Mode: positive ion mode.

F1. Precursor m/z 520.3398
# big peaks [50-100%]
520.339 [C26H51NO7P+ (precursor)]	184.074
# mid-size peaks [10-50%]
503.337	502.340	408.802	399.212	263.057	261.036	258.115	196.921	185.077	105.069 [C8H9+]	104.108 [C5H14NO+]	95.011
Which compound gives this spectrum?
lysophosphatidylcholine; LPC 18:2; C26H50NO7P; [M+H]+. RT = 352 s

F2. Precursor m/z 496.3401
# big peaks [50-100%]
184.075
# mid-size peaks [10-50%]
496.337 [C24H51NO7P+ (precursor)]	422.836	395.171	384.686	318.192	313.277	297.155	294.174	258.109 [C8H21NO6P+]	237.004	221.129 [C10H22O3P+]	140.997	104.106 [C5H14NO+]
Identity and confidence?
[M+H]+ of LPC 16:0, C24H50NO7P (rule-based lipid annotation). RT = 365 s

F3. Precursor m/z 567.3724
# big peaks [50-100%]
163.060 [C6H11O5+]	145.049 [C6H9O4+]
# mid-size peaks [10-50%]
325.115 [C12H21O10+]	127.038 [C6H7O3+]	85.028 [C4H5O2+]
# small peaks [0-10%]
405.325	289.089	181.075	165.065	163.098	146.053	115.040 [C5H7O3+]	97.029 [C5H5O2+]	91.041
What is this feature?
Ion C28H55O11+, likely [M+H]+ of C28H54O11; structure open. RT = 369 s.
Structure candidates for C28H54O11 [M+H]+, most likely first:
  0.11 CCCCCCCCCCCCCCCCOC1OC(CO)C(OC2OC(CO)C(O)C(O)C2O)C(O)C1O
  0.09 CCCCCCCCCCCCCCCCOC1OC(CO)C(O)C(O)C1OC1OC(CO)C(O)C(O)C1O
  0.80 not listed

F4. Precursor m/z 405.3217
# big peaks [50-100%]
145.051 [C6H9O4+]	85.029 [C4H5O2+]
# mid-size peaks [10-50%]
163.060 [C6H11O5+]	146.053	127.040 [C6H7O3+]	109.029 [C6H5O2+]	97.028 [C5H5O2+]	91.039 [C3H7O3+]
# small peaks [0-10%]
164.063	128.042	115.038 [C5H7O3+]	99.044 [C5H7O2+]	81.033 [C5H5O+]
Annotation?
Ion C22H45O6+, likely [M+H]+ of C22H44O6; structure open. Class: Fatty Acyls. RT = 406 s.
Structure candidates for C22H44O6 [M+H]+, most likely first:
  0.50 2-hexadecoxy-6-(hydroxymethyl)oxane-3,4,5-triol, CCCCCCCCCCCCCCCCOC1OC(CO)C(O)C(O)C1O
  0.50 not listed

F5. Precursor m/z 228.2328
# big peaks [50-100%]
113.132 [C8H17+]	99.117 [C7H15+]	85.101 [C6H13+]
# mid-size peaks [10-50%]
210.222 [C14H28N+ (loss of H2O)]	209.157	169.196 [C12H25+ (loss of C2H5NO)]	169.049	163.939	127.149 [C9H19+]	100.122	97.064 [C6H9O+]	86.104	85.077
# small peaks [0-10%]
128.119
What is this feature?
Composition C14H30NO+; not identified further. RT = 410 s

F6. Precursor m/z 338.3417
# big peaks [50-100%]
338.343 [C22H44NO+ (precursor)]
# mid-size peaks [10-50%]
321.315 [C22H41O+ (loss of NH3)]
# small peaks [0-10%]
322.320	303.304 [C22H39+ (loss of H2O + NH3)]	254.248 [C16H32NO+ (loss of C6H12)]	149.131 [C11H17+]	135.117 [C10H15+]	121.099	114.091 [C6H12NO+]	111.116 [C8H15+]	109.101 [C8H13+]	100.077 [C5H10NO+]	97.101 [C7H13+]	95.086 [C7H11+]
Identity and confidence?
Ion C22H44NO+, likely [M+H]+ of C22H43NO; structure open. RT = 522 s

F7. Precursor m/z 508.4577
# big peaks [50-100%]
491.431 [C28H59O6+ (loss of NH3)]
# mid-size peaks [10-50%]
508.459 [C28H62NO6+ (precursor)]	492.432	133.087
# small peaks [0-10%]
493.438	447.400 [C26H55O5+ (loss of C2H7NO)]	385.364	239.147 [C10H23O6+]	195.125	177.114	134.089	89.061
Identity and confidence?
Ion C28H62NO6+, likely [M+NH4]+ of C28H58O6; structure open. RT = 537 s.
Structure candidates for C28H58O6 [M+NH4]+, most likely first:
  0.44 2-[2-[2-[2-(2-octadecoxyethoxy)ethoxy]ethoxy]ethoxy]ethanol, CCCCCCCCCCCCCCCCCCOCCOCCOCCOCCOCCO
  0.56 not listed

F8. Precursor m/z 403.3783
# big peaks [50-100%]
151.097 [C6H15O4+]	89.060
# mid-size peaks [10-50%]
403.378 [C24H51O4+ (precursor)]	133.086
# small peaks [0-10%]
152.099	107.069 [C4H11O3+]	97.101 [C7H13+]
Identity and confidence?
Composition C24H51O4+; not identified further. RT = 537 s

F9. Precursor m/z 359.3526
# big peaks [50-100%]
107.071 [C4H11O3+]
# mid-size peaks [10-50%]
359.353 [C22H47O3+ (precursor)]	89.060
# small peaks [0-10%]
108.074	85.101 [C6H13+]
What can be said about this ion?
Ion C22H47O3+, likely [M+H]+ of C22H46O3; structure open. RT = 538 s.
Structure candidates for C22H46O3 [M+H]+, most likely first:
  0.41 2-(2-octadecoxyethoxy)ethanol, CCCCCCCCCCCCCCCCCCOCCOCCO
  0.03 2-[2-(16-methylheptadecoxy)ethoxy]ethanol, CC(C)CCCCCCCCCCCCCCCOCCOCCO
  0.56 not listed

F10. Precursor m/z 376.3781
# big peaks [50-100%]
359.352 [C22H47O3+ (loss of NH3)]	107.071 [C4H11O3+]
# mid-size peaks [10-50%]
360.356	89.060
# small peaks [0-10%]
361.360	108.074	85.101 [C6H13+]	83.087
Best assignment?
Ion C22H50NO3+, likely [M+NH4]+ of C22H46O3; structure open. RT = 539 s.
Structure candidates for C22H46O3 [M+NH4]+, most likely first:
  0.43 2-(2-octadecoxyethoxy)ethanol, CCCCCCCCCCCCCCCCCCOCCOCCO
  0.03 2-[2-(16-methylheptadecoxy)ethoxy]ethanol, CC(C)CCCCCCCCCCCCCCCOCCOCCO
  0.54 not listed

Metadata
Study organism: Homo sapiens
Acquired on: maXis
Study design: Personal beauty products brought in by volunteers were analysed by LC-MS/MS to catalogue ingredients that later appear on skin. The products were sampled before the study (T0) and when volunteers returned to their normal routine (weeks 7-9). Each run is one product from one volunteer.
Method: UPLC-Q-TOF maXis positive mode
Material: personal beauty product
Study: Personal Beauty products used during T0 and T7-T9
